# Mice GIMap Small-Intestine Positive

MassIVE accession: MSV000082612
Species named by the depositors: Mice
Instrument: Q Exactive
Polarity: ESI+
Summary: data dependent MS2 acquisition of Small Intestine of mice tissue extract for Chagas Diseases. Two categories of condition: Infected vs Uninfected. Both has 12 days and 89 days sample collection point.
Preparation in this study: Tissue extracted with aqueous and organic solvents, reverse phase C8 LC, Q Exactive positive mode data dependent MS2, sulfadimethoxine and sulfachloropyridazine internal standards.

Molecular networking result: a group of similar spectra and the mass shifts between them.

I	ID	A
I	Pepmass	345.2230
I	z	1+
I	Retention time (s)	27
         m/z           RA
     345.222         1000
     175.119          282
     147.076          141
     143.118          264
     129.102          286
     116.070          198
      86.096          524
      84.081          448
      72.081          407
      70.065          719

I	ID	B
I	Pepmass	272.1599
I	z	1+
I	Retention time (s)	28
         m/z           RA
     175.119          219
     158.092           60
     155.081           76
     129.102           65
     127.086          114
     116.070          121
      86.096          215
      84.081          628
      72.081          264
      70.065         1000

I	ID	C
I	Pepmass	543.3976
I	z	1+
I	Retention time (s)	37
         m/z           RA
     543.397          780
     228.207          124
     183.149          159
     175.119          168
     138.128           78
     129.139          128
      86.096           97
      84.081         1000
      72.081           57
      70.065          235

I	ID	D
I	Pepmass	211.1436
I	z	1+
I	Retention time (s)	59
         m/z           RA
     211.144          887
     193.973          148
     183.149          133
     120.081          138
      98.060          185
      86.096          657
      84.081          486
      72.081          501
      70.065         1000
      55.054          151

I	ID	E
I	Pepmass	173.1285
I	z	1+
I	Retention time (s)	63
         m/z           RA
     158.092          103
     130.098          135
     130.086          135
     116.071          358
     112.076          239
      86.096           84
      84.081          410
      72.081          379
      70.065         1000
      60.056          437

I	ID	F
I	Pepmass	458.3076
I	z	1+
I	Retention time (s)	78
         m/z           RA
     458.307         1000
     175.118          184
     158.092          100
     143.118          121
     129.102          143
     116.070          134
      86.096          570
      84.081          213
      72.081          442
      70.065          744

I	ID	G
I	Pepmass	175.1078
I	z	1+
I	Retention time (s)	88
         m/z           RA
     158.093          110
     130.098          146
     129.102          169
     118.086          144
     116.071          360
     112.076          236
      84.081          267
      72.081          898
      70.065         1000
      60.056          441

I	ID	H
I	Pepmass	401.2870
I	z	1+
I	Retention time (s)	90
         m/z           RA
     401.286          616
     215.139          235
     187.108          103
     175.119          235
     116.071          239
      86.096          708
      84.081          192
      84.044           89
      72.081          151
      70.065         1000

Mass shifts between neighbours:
H - B: 129.127 (+C6H15N3)
F - H: 57.021 (+C2H3NO)
B - D: 61.016 (+CH3NO2)
B - G: 97.052 (+C5H7NO)
C - B: 271.238 (+C13H29N5O)
F - A: 113.085 (+C6H11NO)
G - E: 1.979 (+O -CH2)

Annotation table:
H: isoleucylleucylarginine, CCC(C)C(N)C(=O)NC(CC(C)C)C(=O)NC(CCCN=C(N)N)C(=O)O or a close isomer (C18H36N6O4, [M+H]+).
B: C12H22N3O4+; most likely C12H21N3O4 as [M+H]+. No structure assigned.
F: C20H40N7O5+; most likely C20H39N7O5 as [M+H]+. No structure assigned.
D: Ion formula C11H19N2O2+; adduct and structure open. Likely class: Carboxylic acids and derivatives.
G: C7H15N2O3+; most likely C7H14N2O3 as [M+H]+. No structure assigned.
C: Ion formula C25H51N8O5+; adduct and structure open.
A: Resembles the [M+H]+ spectrum of leucylisoleucylarginine (CCC(C)C(NC(=O)C(N)CC(C)C)C(=O)NC(CCCN=C(N)N)C(=O)O, m/z 401.2871); the precursor differs by -C4H8. (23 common, 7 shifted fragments) Ion C14H29N6O4+, neutral C14H28N6O4. The formula is firmer than the structure.
E: Ion formula C8H17N2O2+; adduct and structure open. Possibly formed in the source.
